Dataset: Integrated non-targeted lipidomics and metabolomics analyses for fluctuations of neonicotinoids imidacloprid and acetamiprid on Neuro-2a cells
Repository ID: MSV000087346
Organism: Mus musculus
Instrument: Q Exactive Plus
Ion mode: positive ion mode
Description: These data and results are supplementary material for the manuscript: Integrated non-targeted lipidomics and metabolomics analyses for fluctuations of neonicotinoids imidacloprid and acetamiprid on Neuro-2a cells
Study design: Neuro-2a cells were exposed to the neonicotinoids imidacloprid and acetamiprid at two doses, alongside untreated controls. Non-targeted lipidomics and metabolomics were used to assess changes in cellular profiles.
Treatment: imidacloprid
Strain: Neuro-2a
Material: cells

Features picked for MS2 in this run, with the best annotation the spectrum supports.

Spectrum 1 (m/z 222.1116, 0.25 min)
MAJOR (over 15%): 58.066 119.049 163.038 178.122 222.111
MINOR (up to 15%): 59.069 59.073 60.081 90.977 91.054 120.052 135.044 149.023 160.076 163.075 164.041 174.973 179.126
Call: The ion is C12H16NO3+. Estimated probability 1.00.
Possible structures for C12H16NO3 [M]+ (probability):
0.09 C[N+](C)(C)CC(=O)c1ccc(C(=O)O)cc1 (in silico)
0.07 C[N+](C)(C)C(C(=O)O)C(=O)c1ccccc1 (in silico)
0.84 not listed
Annotated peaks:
222.111 precursor
178.122 C11H16NO+
163.038 C9H7O3+
149.023 C8H5O3+
135.044 C8H7O2+
119.049 C8H7O+
91.054 C7H7+
58.066 C3H8N+

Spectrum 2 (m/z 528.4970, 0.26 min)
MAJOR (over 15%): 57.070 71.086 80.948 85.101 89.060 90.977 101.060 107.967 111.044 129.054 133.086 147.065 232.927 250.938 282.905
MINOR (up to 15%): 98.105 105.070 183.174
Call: The ion is C32H66NO4+. This ion alone may not settle the call. Estimated probability 0.92.
Annotated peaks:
183.174 C12H23O+
147.065 C6H11O4+
129.054 C6H9O3+
111.044 C6H7O2+
105.070 C8H9+
101.060 C5H9O2+
85.101 C6H13+
71.086 C5H11+
57.070 C4H9+

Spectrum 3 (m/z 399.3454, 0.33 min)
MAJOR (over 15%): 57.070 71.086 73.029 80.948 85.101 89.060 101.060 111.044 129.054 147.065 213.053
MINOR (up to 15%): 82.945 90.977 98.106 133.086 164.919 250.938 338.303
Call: Ion C24H47O4+, likely [M+H]+ of C24H46O4; structure open. Estimated probability 0.96.
Possible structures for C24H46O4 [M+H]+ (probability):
0.17 bis(7-methyloctyl) hexanedioate, CC(C)CCCCCCOC(=O)CCCCC(=O)OCCCCCCC(C)C
0.05 6-(16-methylheptadecoxy)-6-oxohexanoic acid, CC(C)CCCCCCCCCCCCCCCOC(=O)CCCCC(=O)O
0.03 dinonyl hexanedioate, CCCCCCCCCOC(=O)CCCCC(=O)OCCCCCCCCC
0.03 6-octadecoxy-6-oxohexanoic acid, CCCCCCCCCCCCCCCCCCOC(=O)CCCCC(=O)O
0.72 not listed
Annotated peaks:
147.065 C6H11O4+
129.054 C6H9O3+
111.044 C6H7O2+
101.060 C5H9O2+
85.101 C6H13+
73.029 C3H5O2+
71.086 C5H11+
57.070 C4H9+

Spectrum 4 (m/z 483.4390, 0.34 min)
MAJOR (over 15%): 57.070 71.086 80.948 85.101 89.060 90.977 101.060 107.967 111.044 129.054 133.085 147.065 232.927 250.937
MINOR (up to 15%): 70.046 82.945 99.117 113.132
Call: Ion C30H59O4+, likely [M+H]+ of C30H58O4; structure open. Estimated probability 0.93.
Possible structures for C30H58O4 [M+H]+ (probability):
0.24 bis(10-methylundecyl) hexanedioate, CC(C)CCCCCCCCCOC(=O)CCCCC(=O)OCCCCCCCCCC(C)C
0.09 didodecyl hexanedioate, CCCCCCCCCCCCOC(=O)CCCCC(=O)OCCCCCCCCCCCC
0.05 bis(2-ethyldecyl) hexanedioate, CCCCCCCCC(CC)COC(=O)CCCCC(=O)OCC(CC)CCCCCCCC
0.04 bis(2-butyloctyl) hexanedioate, CCCCCCC(CCCC)COC(=O)CCCCC(=O)OCC(CCCC)CCCCCC
0.58 not listed
Annotated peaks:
147.065 C6H11O4+
129.054 C6H9O3+
113.132 C8H17+
111.044 C6H7O2+
101.060 C5H9O2+
99.117 C7H15+
85.101 C6H13+
71.086 C5H11+
57.070 C4H9+

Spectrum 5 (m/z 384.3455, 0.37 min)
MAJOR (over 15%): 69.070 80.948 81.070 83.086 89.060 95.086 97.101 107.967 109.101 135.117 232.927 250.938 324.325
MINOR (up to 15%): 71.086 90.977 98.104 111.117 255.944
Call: The ion is C23H46NO3+. Estimated probability 0.98.
Annotated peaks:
324.325 C21H42NO+
135.117 C10H15+
111.117 C8H15+
109.101 C8H13+
97.101 C7H13+
95.086 C7H11+
83.086 C6H11+
81.070 C6H9+
71.086 C5H11+
69.070 C5H9+

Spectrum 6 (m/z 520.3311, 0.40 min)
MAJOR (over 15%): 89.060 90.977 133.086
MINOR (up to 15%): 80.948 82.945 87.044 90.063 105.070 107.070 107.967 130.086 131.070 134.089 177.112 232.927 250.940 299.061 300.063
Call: The ion is C22H50NO12+. Estimated probability 0.91.
Annotated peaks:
177.112 C8H17O4+
133.086 C6H13O3+
107.070 C4H11O3+
105.070 C8H9+
89.060 C4H9O2+
87.044 C4H7O2+

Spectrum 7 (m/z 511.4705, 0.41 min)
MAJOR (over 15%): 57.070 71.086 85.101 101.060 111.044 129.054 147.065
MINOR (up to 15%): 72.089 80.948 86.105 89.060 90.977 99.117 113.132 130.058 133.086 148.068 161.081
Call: The ion is C32H63O4+. Estimated probability 0.98.
Annotated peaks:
147.065 C6H11O4+
129.054 C6H9O3+
113.132 C8H17+
111.044 C6H7O2+
101.060 C5H9O2+
99.117 C7H15+
85.101 C6H13+
71.086 C5H11+
57.070 C4H9+

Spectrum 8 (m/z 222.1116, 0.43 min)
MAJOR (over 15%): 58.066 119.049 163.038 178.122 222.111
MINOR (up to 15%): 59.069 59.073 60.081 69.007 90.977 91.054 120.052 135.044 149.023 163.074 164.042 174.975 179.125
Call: The ion is C12H16NO3+. Estimated probability 1.00.
Possible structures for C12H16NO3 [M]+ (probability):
0.09 C[N+](C)(C)CC(=O)c1ccc(C(=O)O)cc1 (in silico)
0.07 C[N+](C)(C)C(C(=O)O)C(=O)c1ccccc1 (in silico)
0.84 not listed
Annotated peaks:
222.111 precursor
178.122 C11H16NO+
163.038 C9H7O3+
149.023 C8H5O3+
135.044 C8H7O2+
119.049 C8H7O+
91.054 C7H7+
58.066 C3H8N+

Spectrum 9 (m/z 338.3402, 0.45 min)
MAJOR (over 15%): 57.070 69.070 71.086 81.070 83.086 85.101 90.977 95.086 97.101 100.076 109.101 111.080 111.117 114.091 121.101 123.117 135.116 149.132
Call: The ion is C22H44NO+. Estimated probability 0.98.
Annotated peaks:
149.132 C11H17+
135.116 C10H15+
114.091 C6H12NO+
111.117 C8H15+
111.080 C7H11O+
109.101 C8H13+
100.076 C5H10NO+
97.101 C7H13+
95.086 C7H11+
85.101 C6H13+
83.086 C6H11+
81.070 C6H9+
71.086 C5H11+
69.070 C5H9+
57.070 C4H9+

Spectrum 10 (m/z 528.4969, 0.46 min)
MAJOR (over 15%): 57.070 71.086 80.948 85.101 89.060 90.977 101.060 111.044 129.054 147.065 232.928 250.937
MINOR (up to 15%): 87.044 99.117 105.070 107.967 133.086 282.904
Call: The ion is C32H66NO4+. This ion alone may not settle the call. Estimated probability 0.91.
Annotated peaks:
147.065 C6H11O4+
129.054 C6H9O3+
111.044 C6H7O2+
105.070 C8H9+
101.060 C5H9O2+
99.117 C7H15+
87.044 C4H7O2+
85.101 C6H13+
71.086 C5H11+
57.070 C4H9+

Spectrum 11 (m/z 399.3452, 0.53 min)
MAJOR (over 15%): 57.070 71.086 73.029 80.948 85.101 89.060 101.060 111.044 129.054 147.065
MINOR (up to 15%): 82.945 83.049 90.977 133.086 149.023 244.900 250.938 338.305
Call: Ion C24H47O4+, likely [M+H]+ of C24H46O4; structure open. Estimated probability 0.97.
Possible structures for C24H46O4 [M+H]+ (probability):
0.17 bis(7-methyloctyl) hexanedioate, CC(C)CCCCCCOC(=O)CCCCC(=O)OCCCCCCC(C)C
0.05 6-(16-methylheptadecoxy)-6-oxohexanoic acid, CC(C)CCCCCCCCCCCCCCCOC(=O)CCCCC(=O)O
0.03 dinonyl hexanedioate, CCCCCCCCCOC(=O)CCCCC(=O)OCCCCCCCCC
0.03 6-octadecoxy-6-oxohexanoic acid, CCCCCCCCCCCCCCCCCCOC(=O)CCCCC(=O)O
0.72 not listed
Annotated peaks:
147.065 C6H11O4+
129.054 C6H9O3+
111.044 C6H7O2+
101.060 C5H9O2+
85.101 C6H13+
83.049 C5H7O+
73.029 C3H5O2+
71.086 C5H11+
57.070 C4H9+

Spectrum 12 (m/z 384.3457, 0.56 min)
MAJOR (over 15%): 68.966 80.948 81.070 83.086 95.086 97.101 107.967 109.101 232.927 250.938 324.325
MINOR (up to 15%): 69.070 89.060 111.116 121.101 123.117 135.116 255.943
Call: The ion is C23H46NO3+. Estimated probability 0.98.
Annotated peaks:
324.325 C21H42NO+
135.116 C10H15+
111.116 C8H15+
109.101 C8H13+
97.101 C7H13+
95.086 C7H11+
83.086 C6H11+
81.070 C6H9+
69.070 C5H9+

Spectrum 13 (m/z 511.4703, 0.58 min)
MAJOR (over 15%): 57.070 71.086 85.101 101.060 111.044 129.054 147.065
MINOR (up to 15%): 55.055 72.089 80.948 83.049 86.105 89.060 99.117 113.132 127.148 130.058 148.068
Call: The ion is C32H63O4+. Estimated probability 0.98.
Annotated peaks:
147.065 C6H11O4+
129.054 C6H9O3+
113.132 C8H17+
111.044 C6H7O2+
101.060 C5H9O2+
99.117 C7H15+
85.101 C6H13+
83.049 C5H7O+
71.086 C5H11+
57.070 C4H9+

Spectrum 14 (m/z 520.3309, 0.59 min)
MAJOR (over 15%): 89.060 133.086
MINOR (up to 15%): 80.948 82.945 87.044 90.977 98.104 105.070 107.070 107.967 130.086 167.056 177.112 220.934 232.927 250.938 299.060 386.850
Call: Formula C22H46O12, ion [M+NH4]+. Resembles undecaethylene glycol (OCCOCCOCCOCCOCCOCCOCCOCCOCCOCCOCCO) but not peak for peak; possibly an isomer.
Annotated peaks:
177.112 C8H17O4+
133.086 C6H13O3+
89.060 C4H9O2+
87.044 C4H7O2+

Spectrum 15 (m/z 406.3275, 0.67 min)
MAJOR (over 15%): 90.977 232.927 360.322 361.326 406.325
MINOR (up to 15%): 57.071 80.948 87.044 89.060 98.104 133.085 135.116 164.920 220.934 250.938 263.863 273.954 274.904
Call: The ion is C23H45NNaO3+. This ion alone may not settle the call. Estimated probability 0.96.
Annotated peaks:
406.325 precursor
360.322 C22H43NNaO+

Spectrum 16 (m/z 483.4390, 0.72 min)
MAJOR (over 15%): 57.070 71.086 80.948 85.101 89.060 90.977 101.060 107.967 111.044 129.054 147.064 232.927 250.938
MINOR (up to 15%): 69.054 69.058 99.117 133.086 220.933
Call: Ion C30H59O4+, likely [M+H]+ of C30H58O4; structure open. Likely class: Fatty Acyls. Estimated probability 0.93.
Possible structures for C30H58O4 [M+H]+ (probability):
0.24 bis(10-methylundecyl) hexanedioate, CC(C)CCCCCCCCCOC(=O)CCCCC(=O)OCCCCCCCCCC(C)C
0.09 didodecyl hexanedioate, CCCCCCCCCCCCOC(=O)CCCCC(=O)OCCCCCCCCCCCC
0.05 bis(2-ethyldecyl) hexanedioate, CCCCCCCCC(CC)COC(=O)CCCCC(=O)OCC(CC)CCCCCCCC
0.04 bis(2-butyloctyl) hexanedioate, CCCCCCC(CCCC)COC(=O)CCCCC(=O)OCC(CCCC)CCCCCC
0.58 not listed
Annotated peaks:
147.064 C6H11O4+
129.054 C6H9O3+
111.044 C6H7O2+
101.060 C5H9O2+
99.117 C7H15+
85.101 C6H13+
71.086 C5H11+
57.070 C4H9+

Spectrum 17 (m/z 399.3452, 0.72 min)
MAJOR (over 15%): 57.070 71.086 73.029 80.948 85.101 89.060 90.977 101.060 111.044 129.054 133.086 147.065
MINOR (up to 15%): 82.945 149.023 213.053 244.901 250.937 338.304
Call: Ion C24H47O4+, likely [M+H]+ of C24H46O4; structure open. Likely class: Fatty Acyls. Estimated probability 0.97.
Possible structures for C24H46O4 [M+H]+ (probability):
0.17 bis(7-methyloctyl) hexanedioate, CC(C)CCCCCCOC(=O)CCCCC(=O)OCCCCCCC(C)C
0.05 6-(16-methylheptadecoxy)-6-oxohexanoic acid, CC(C)CCCCCCCCCCCCCCCOC(=O)CCCCC(=O)O
0.03 dinonyl hexanedioate, CCCCCCCCCOC(=O)CCCCC(=O)OCCCCCCCCC
0.03 6-octadecoxy-6-oxohexanoic acid, CCCCCCCCCCCCCCCCCCOC(=O)CCCCC(=O)O
0.72 not listed
Annotated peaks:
147.065 C6H11O4+
129.054 C6H9O3+
111.044 C6H7O2+
101.060 C5H9O2+
85.101 C6H13+
73.029 C3H5O2+
71.086 C5H11+
57.070 C4H9+

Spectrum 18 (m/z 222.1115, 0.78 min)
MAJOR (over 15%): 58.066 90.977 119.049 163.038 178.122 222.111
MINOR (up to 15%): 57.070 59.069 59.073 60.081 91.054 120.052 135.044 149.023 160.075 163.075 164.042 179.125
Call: The ion is C12H16NO3+. Estimated probability 1.00.
Possible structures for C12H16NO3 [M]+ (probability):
0.09 C[N+](C)(C)CC(=O)c1ccc(C(=O)O)cc1 (in silico)
0.07 C[N+](C)(C)C(C(=O)O)C(=O)c1ccccc1 (in silico)
0.84 not listed
Annotated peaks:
222.111 precursor
178.122 C11H16NO+
163.038 C9H7O3+
149.023 C8H5O3+
135.044 C8H7O2+
119.049 C8H7O+
91.054 C7H7+
58.066 C3H8N+

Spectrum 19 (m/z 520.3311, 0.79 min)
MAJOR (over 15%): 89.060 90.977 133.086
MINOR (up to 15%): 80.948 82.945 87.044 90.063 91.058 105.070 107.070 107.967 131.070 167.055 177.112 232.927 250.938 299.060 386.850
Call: Level 3: C22H46O12 | [M+NH4]+ | undecaethylene glycol or isomer | OCCOCCOCCOCCOCCOCCOCCOCCOCCOCCOCCO.
Annotated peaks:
177.112 C8H17O4+
133.086 C6H13O3+
131.070 C6H11O3+
89.060 C4H9O2+
87.044 C4H7O2+

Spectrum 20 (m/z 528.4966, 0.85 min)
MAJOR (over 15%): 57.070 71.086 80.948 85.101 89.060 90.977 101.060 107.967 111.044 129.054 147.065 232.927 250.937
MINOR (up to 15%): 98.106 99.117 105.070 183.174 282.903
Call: The ion is C32H66NO4+. This ion alone may not settle the call. Estimated probability 0.93.
Annotated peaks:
183.174 C12H23O+
147.065 C6H11O4+
129.054 C6H9O3+
111.044 C6H7O2+
105.070 C8H9+
101.060 C5H9O2+
99.117 C7H15+
85.101 C6H13+
71.086 C5H11+
57.070 C4H9+

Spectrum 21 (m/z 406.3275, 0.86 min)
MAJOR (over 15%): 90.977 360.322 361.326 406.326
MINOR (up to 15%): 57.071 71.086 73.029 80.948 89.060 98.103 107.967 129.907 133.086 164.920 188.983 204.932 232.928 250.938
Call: The ion is C23H45NNaO3+. This ion alone may not settle the call. Estimated probability 0.94.
Annotated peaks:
406.326 precursor
360.322 C22H43NNaO+

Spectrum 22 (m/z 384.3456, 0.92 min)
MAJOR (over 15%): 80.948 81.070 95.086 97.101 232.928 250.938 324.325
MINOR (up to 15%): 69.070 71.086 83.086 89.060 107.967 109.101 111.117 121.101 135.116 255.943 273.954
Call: The ion is C23H46NO3+. Estimated probability 0.98.
Annotated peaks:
324.325 C21H42NO+
135.116 C10H15+
111.117 C8H15+
109.101 C8H13+
97.101 C7H13+
95.086 C7H11+
83.086 C6H11+
81.070 C6H9+
71.086 C5H11+
69.070 C5H9+

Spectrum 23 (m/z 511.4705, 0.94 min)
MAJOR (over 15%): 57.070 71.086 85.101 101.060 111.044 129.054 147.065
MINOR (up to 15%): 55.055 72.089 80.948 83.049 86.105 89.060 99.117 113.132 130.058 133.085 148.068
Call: The ion is C32H63O4+. Estimated probability 0.98.
Annotated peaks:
147.065 C6H11O4+
129.054 C6H9O3+
113.132 C8H17+
111.044 C6H7O2+
101.060 C5H9O2+
99.117 C7H15+
85.101 C6H13+
83.049 C5H7O+
71.086 C5H11+
57.070 C4H9+
55.055 C4H7+

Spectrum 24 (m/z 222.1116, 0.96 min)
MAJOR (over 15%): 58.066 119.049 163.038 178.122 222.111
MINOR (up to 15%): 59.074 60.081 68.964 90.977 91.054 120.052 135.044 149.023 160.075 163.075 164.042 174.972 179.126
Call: The ion is C12H16NO3+. Estimated probability 1.00.
Possible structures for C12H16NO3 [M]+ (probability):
0.09 C[N+](C)(C)CC(=O)c1ccc(C(=O)O)cc1 (in silico)
0.07 C[N+](C)(C)C(C(=O)O)C(=O)c1ccccc1 (in silico)
0.84 not listed
Annotated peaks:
222.111 precursor
178.122 C11H16NO+
163.038 C9H7O3+
149.023 C8H5O3+
135.044 C8H7O2+
119.049 C8H7O+
91.054 C7H7+
58.066 C3H8N+

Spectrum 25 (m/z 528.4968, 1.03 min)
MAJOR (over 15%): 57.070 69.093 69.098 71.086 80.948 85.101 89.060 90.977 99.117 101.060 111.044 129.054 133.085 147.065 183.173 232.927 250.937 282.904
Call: The ion is C32H66NO4+. This ion alone may not settle the call. Estimated probability 0.92.
Annotated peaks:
183.173 C12H23O+
147.065 C6H11O4+
129.054 C6H9O3+
111.044 C6H7O2+
101.060 C5H9O2+
99.117 C7H15+
85.101 C6H13+
71.086 C5H11+
57.070 C4H9+

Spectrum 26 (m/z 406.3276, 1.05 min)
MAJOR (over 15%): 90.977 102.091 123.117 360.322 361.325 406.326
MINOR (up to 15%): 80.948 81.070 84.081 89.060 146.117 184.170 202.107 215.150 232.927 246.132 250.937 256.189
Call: The ion is C23H45NNaO3+. This ion alone may not settle the call. Estimated probability 0.94.
Annotated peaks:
406.326 precursor
360.322 C22H43NNaO+
184.170 C11H22NO+
146.117 C7H16NO2+
102.091 C5H12NO+
84.081 C5H10N+
81.070 C6H9+

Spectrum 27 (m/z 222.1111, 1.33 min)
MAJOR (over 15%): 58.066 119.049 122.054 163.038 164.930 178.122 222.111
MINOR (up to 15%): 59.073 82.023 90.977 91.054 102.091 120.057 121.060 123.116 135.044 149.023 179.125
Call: The ion is C12H16NO3+. Estimated probability 1.00.
Possible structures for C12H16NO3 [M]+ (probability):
0.09 C[N+](C)(C)CC(=O)c1ccc(C(=O)O)cc1 (in silico)
0.07 C[N+](C)(C)C(C(=O)O)C(=O)c1ccccc1 (in silico)
0.84 not listed
Annotated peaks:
222.111 precursor
178.122 C11H16NO+
163.038 C9H7O3+
149.023 C8H5O3+
135.044 C8H7O2+
119.049 C8H7O+
102.091 C5H12NO+
91.054 C7H7+
58.066 C3H8N+

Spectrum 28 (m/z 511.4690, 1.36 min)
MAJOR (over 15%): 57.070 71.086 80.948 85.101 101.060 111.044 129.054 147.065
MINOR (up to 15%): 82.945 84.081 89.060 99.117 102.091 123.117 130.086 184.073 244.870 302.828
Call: The ion is C32H63O4+. Likely class: Fatty Acyls. Estimated probability 0.98.
Annotated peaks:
147.065 C6H11O4+
129.054 C6H9O3+
111.044 C6H7O2+
101.060 C5H9O2+
99.117 C7H15+
85.101 C6H13+
71.086 C5H11+
57.070 C4H9+

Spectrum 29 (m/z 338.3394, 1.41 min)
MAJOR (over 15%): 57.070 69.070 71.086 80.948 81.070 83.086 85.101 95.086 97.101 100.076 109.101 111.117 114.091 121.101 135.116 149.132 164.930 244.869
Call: C22H43NO, seen as [M+H]+: FA 22:1 amide.
Annotated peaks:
149.132 C11H17+
135.116 C10H15+
114.091 C6H12NO+
111.117 C8H15+
109.101 C8H13+
100.076 C5H10NO+
97.101 C7H13+
95.086 C7H11+
85.101 C6H13+
83.086 C6H11+
81.070 C6H9+
71.086 C5H11+
69.070 C5H9+
57.070 C4H9+
